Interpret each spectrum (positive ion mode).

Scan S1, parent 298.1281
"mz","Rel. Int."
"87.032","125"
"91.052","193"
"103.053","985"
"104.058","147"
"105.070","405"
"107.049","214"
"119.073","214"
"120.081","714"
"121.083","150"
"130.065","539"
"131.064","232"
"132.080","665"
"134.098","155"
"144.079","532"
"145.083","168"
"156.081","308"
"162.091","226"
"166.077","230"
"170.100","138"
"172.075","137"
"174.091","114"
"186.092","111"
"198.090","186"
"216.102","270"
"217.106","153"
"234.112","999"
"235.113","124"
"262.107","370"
Ion C14H20NO6+, likely [M+H]+ of C14H19NO6; structure open. Class: Carboxylic acids and derivatives. Eluted at 1.0 min.
Peak formulas, by exact mass: m/z 103.053 C8H7+ | m/z 105.070 C8H9+ | m/z 107.049 C7H7O+ | m/z 120.081 C8H10N+ | m/z 130.065 C9H8N+ | m/z 132.080 C9H10N+ | m/z 144.079 C10H10N+ | m/z 156.081 C11H10N+ | m/z 162.091 C10H12NO+ | m/z 172.075 C11H10NO+ | m/z 174.091 C11H12NO+ | m/z 186.092 C12H12NO+ | m/z 198.090 C13H12NO+ | m/z 216.102 C13H14NO2+ loss of CH6O4 | m/z 217.106 C10H17O5+ loss of C4H3NO | m/z 234.112 C13H16NO3+ loss of CH2O2 + H2O | m/z 262.107 C14H16NO4+ loss of 2 H2O
Candidates for C14H19NO6 [M+H]+, with the chance of each: O=C(O)C(Cc1ccccc1)NCC1(O)OCC(O)C1O (28%) | O=CC(NC(Cc1ccccc1)C(=O)O)C(O)C(O)CO (in silico) (5%) | O=C(O)C(Cc1ccccc1)N=CC(O)C(O)C(O)CO (in silico) (3%) | something else (64%)

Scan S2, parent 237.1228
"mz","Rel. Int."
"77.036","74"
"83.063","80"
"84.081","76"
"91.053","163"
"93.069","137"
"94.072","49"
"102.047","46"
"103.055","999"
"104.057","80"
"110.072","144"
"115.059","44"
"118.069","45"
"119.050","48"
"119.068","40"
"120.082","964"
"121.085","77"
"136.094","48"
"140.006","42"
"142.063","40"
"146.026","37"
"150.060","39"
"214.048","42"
Ion C12H17N2O3+, likely [M+H]+ of C12H16N2O3; structure open. Class: Carboxylic acids and derivatives. Eluted at 1.4 min.
Peak formulas, by exact mass: m/z 84.081 C5H10N+ | m/z 91.053 C7H7+ | m/z 93.069 C7H9+ | m/z 103.055 C8H7+ | m/z 120.082 C8H10N+

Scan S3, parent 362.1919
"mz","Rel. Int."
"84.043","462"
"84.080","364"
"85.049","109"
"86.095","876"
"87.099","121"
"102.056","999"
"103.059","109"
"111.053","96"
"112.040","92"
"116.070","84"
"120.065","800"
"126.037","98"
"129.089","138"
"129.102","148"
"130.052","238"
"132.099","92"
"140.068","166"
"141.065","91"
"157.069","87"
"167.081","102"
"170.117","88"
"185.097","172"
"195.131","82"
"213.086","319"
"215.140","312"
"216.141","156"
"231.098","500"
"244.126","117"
Ion C15H28N3O7+, likely [M+H]+ of C15H27N3O7; structure open. Class: Polypeptides. Eluted at 1.6 min.
Peak formulas, by exact mass: m/z 84.043 C4H6NO+ | m/z 84.080 C5H10N+ | m/z 86.095 C5H12N+ | m/z 102.056 C4H8NO2+ | m/z 112.040 C5H6NO2+ | m/z 116.070 C5H10NO2+ | m/z 120.065 C4H10NO3+ | m/z 129.102 C6H13N2O+ | m/z 141.065 C6H9N2O2+ | m/z 167.081 C8H11N2O2+ | m/z 170.117 C9H16NO2+ | m/z 213.086 C9H13N2O4+ | m/z 215.140 C10H19N2O3+ | m/z 231.098 C9H15N2O5+

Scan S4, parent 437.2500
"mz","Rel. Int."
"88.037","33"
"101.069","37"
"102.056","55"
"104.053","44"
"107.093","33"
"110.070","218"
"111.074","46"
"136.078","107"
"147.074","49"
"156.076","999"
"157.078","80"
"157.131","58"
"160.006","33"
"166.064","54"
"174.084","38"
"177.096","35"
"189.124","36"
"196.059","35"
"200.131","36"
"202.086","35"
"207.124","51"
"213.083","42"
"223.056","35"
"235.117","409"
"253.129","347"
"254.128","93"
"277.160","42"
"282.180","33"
Ion C20H33N6O5+, likely [M+H]+ of C20H32N6O5; structure open. Class: Polypeptides. Eluted at 2.0 min.
Peak formulas, by exact mass: m/z 102.056 C4H8NO2+ | m/z 110.070 C5H8N3+ | m/z 156.076 C6H10N3O2+ | m/z 166.064 C12H8N+ | m/z 207.124 C10H15N4O+ | m/z 235.117 C11H15N4O2+ | m/z 253.129 C11H17N4O3+ | m/z 277.160 C9H21N6O4+
Candidates for C20H32N6O5 [M+H]+, with the chance of each: CCC(C)C(NC(=O)C(C)N)C(=O)N1CCCC1C(=O)NC(Cc1cnc[nH]1)C(=O)O (in silico) (11%) | CC(C)CC(NC(=O)C(C)N)C(=O)N1CCCC1C(=O)NC(Cc1cnc[nH]1)C(=O)O (in silico) (7%) | something else (82%)

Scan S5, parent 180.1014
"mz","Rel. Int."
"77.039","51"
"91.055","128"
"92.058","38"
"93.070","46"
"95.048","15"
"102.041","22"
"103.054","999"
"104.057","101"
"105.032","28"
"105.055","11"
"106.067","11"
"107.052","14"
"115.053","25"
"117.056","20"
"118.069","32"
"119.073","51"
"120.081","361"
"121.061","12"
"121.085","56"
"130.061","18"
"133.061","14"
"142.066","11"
Ion C10H14NO2+, likely [M+H]+ of C10H13NO2; structure open. Eluted at 2.6 min.
Peak formulas, by exact mass: m/z 77.039 C6H5+ | m/z 91.055 C7H7+ loss of C3H7NO2 | m/z 93.070 C7H9+ loss of C3H5NO2 | m/z 103.054 C8H7+ loss of C2H7NO2 | m/z 120.081 C8H10N+ loss of C2H4O2
Candidates for C10H13NO2 [M+H]+, with the chance of each: Methyl l-phenylalaninate, COC(=O)C(N)Cc1ccccc1 (23%) | N-(2-hydroxy-2-phenylethyl)acetamide, CC(=O)NCC(O)c1ccccc1 (3%) | something else (74%)

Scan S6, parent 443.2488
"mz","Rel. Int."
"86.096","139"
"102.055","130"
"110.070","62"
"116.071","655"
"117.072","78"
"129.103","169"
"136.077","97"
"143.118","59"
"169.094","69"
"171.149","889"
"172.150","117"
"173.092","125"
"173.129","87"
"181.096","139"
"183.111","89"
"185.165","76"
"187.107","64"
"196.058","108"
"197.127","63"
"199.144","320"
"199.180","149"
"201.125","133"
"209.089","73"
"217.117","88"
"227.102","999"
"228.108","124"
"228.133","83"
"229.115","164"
Ion C20H35N4O7+, likely [M+H]+ of C20H34N4O7; structure open. Class: Carboxylic acids and derivatives. Eluted at 2.7 min.
Peak formulas, by exact mass: m/z 86.096 C5H12N+ | m/z 102.055 C4H8NO2+ | m/z 116.071 C5H10NO2+ | m/z 136.077 C8H10NO+ | m/z 143.118 C7H15N2O+ | m/z 171.149 C9H19N2O+ | m/z 173.092 C7H13N2O3+ | m/z 173.129 C8H17N2O2+ | m/z 181.096 C9H13N2O2+ | m/z 183.111 C9H15N2O2+ | m/z 185.165 C10H21N2O+ | m/z 187.107 C8H15N2O3+ | m/z 197.127 C10H17N2O2+ | m/z 199.144 C10H19N2O2+ | m/z 199.180 C11H23N2O+ | m/z 201.125 C9H17N2O3+ | m/z 217.117 C9H17N2O4+ | m/z 227.102 C10H15N2O4+ | m/z 228.108 C7H18NO7+ | m/z 228.133 C10H18N3O3+ | m/z 229.115 C5H17N4O6+
Candidates for C20H34N4O7 [M+H]+, with the chance of each: CC(C)C(N)C(=O)NC(C(=O)NC(CCC(=O)O)C(=O)N1CCCC1C(=O)O)C(C)C (in silico) (15%) | CCC(C)C(NC(=O)C(C)(C)N)C(=O)NC(CCC(=O)O)C(=O)N1CCCC1C(=O)O (in silico) (4%) | something else (81%)

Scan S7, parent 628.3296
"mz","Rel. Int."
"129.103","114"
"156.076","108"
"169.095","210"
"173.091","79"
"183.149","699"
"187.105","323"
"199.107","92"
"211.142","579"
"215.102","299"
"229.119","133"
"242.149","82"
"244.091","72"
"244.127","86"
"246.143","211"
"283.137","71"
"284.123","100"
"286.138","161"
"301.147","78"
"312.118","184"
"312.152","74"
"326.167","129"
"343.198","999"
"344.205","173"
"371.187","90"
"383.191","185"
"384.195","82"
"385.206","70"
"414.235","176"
Ion C27H46N7O10+, likely [M+H]+ of C27H45N7O10; structure open. Eluted at 2.9 min.
Peak formulas, by exact mass: m/z 129.103 C6H13N2O+ | m/z 156.076 C6H10N3O2+ | m/z 173.091 C7H13N2O3+ | m/z 183.149 C10H19N2O+ | m/z 199.107 C9H15N2O3+ | m/z 211.142 C11H19N2O2+ | m/z 242.149 C11H20N3O3+ | m/z 244.127 C10H18N3O4+

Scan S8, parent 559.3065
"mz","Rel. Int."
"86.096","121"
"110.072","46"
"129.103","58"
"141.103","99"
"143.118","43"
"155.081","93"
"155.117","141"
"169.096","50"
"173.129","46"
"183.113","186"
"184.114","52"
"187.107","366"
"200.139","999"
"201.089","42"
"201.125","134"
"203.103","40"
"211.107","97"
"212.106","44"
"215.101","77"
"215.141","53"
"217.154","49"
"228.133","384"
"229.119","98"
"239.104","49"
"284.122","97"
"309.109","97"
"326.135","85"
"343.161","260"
Ion C24H43N6O9+, likely [M+H]+ of C24H42N6O9; structure open. Eluted at 3.4 min.
Peak formulas, by exact mass: m/z 86.096 C5H12N+ | m/z 129.103 C6H13N2O+ | m/z 141.103 C7H13N2O+ | m/z 143.118 C7H15N2O+ | m/z 155.081 C7H11N2O2+ | m/z 155.117 C8H15N2O+ | m/z 169.096 C8H13N2O2+ | m/z 173.129 C8H17N2O2+ | m/z 183.113 C9H15N2O2+ | m/z 187.107 C8H15N2O3+ | m/z 200.139 C9H18N3O2+ | m/z 211.107 C10H15N2O3+ | m/z 212.106 C14H14NO+ | m/z 217.154 C10H21N2O3+ | m/z 228.133 C10H18N3O3+ | m/z 284.122 C12H18N3O5+ | m/z 309.109 C14H17N2O6+ | m/z 326.135 C14H20N3O6+ | m/z 343.161 C14H23N4O6+
Candidates for C24H42N6O9 [M+H]+, with the chance of each: CC(C)CC(NC(=O)C(N)CC(N)=O)C(=O)NC(CC(=O)O)C(=O)NC(C(=O)NC(C(=O)O)C(C)C)C(C)C (in silico) (15%) | something else (85%)

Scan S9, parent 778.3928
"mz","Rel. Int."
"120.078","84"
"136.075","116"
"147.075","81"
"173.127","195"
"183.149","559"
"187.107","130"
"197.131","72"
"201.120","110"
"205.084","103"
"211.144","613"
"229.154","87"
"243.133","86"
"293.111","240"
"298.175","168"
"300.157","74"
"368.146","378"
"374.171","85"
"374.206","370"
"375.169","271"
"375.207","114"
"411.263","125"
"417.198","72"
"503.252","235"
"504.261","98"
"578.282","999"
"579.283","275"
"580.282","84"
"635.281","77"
Ion C36H56N7O12+, likely [M+H]+ of C36H55N7O12; structure open. Class: Polypeptides. Eluted at 3.5 min.
Peak formulas, by exact mass: m/z 136.075 C8H10NO+ | m/z 183.149 C10H19N2O+ | m/z 187.107 C8H15N2O3+ | m/z 197.131 C15H17+ | m/z 211.144 C11H19N2O2+ | m/z 229.154 C11H21N2O3+ | m/z 293.111 C14H17N2O5+ | m/z 578.282 C27H40N5O9+ | m/z 635.281 C31H43N2O12+

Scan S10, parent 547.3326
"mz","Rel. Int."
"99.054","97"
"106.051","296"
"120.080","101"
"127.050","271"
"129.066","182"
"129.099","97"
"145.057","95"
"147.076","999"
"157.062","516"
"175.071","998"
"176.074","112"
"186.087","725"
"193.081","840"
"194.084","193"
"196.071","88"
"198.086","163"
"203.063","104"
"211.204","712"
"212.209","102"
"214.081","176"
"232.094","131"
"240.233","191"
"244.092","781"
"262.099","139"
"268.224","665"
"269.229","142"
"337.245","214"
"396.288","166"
Ion C25H47N4O9+, likely [M+H]+ of C25H46N4O9; structure open. Class: Polypeptides. Eluted at 5.9 min.
Peak formulas, by exact mass: m/z 99.054 C4H7N2O+ | m/z 106.051 C3H8NO3+ | m/z 120.080 C8H10N+ | m/z 127.050 C5H7N2O2+ | m/z 129.066 C5H9N2O2+ | m/z 147.076 C5H11N2O3+ | m/z 175.071 C6H11N2O4+ | m/z 186.087 C7H12N3O3+ | m/z 193.081 C6H13N2O5+ | m/z 196.071 C8H10N3O3+ | m/z 198.086 C8H12N3O3+ | m/z 211.204 C14H27O+ | m/z 214.081 C8H12N3O4+ | m/z 240.233 C15H30NO+ | m/z 244.092 C9H14N3O5+
Candidates for C25H46N4O9 [M+H]+, with the chance of each: CCCCCCCCCCCCCC(=O)NCC(=O)NC(CO)C(=O)NC(CO)C(=O)NC(CO)C(=O)O (in silico) (16%) | something else (84%)

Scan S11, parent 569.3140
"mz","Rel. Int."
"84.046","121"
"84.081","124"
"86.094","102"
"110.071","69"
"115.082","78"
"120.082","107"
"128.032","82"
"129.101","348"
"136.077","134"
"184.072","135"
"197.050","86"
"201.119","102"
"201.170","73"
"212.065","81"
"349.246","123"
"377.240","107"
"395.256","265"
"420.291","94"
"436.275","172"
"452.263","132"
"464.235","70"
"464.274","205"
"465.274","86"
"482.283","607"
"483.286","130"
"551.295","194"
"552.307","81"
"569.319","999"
Ion C25H46N4NaO9+, likely [M+Na]+ of C25H46N4O9; structure open. Class: Polypeptides. This ion alone may not settle the call. Eluted at 5.9 min.
Peak formulas, by exact mass: m/z 84.081 C5H10N+ | m/z 110.071 C5H8N3+ | m/z 120.082 C8H10N+ | m/z 128.032 C3H7NNaO3+ | m/z 129.101 C6H13N2O+ | m/z 201.119 C7H18N2NaO3+ | m/z 201.170 C9H21N4O+ | m/z 420.291 C21H42NO7+ | m/z 436.275 C21H39N3NaO5+ | m/z 569.319 C25H46N4NaO9+ precursor

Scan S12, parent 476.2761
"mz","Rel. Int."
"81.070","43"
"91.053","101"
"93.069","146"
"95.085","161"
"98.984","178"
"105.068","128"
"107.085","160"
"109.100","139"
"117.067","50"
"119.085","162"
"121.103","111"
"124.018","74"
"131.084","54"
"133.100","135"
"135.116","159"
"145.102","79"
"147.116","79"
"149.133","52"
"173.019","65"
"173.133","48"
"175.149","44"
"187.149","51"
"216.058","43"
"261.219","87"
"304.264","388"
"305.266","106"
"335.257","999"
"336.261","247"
LPE 18:3, C23H42NO7P, [M+H]+; lysophosphatidylethanolamine by its class-specific fragments. Eluted at 6.1 min.
Peak formulas, by exact mass: m/z 81.070 C6H9+ | m/z 91.053 C7H7+ | m/z 93.069 C7H9+ | m/z 95.085 C7H11+ | m/z 98.984 H4O4P+ | m/z 105.068 C8H9+ | m/z 107.085 C8H11+ | m/z 109.100 C8H13+ | m/z 119.085 C9H11+ | m/z 131.084 C10H11+ | m/z 133.100 C10H13+ | m/z 135.116 C10H15+ | m/z 145.102 C11H13+ | m/z 147.116 C11H15+ | m/z 149.133 C11H17+ | m/z 173.019 C3H10O6P+ | m/z 173.133 C13H17+ | m/z 175.149 C13H19+ | m/z 187.149 C14H19+ | m/z 261.219 C18H29O+ | m/z 304.264 C20H34NO+ | m/z 335.257 C21H35O3+

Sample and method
Source: Mus musculus
MS platform: maXis
Treatment: vehicle gavage
Health: healthy
Background: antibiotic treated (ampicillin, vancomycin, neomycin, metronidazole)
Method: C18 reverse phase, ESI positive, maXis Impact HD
Extract: methanol-water (7:3)
Material: duodenum
Study: Antibiotic Mice All Tissue
Tags: Antibiotics, Bile Acids, Mice tissue
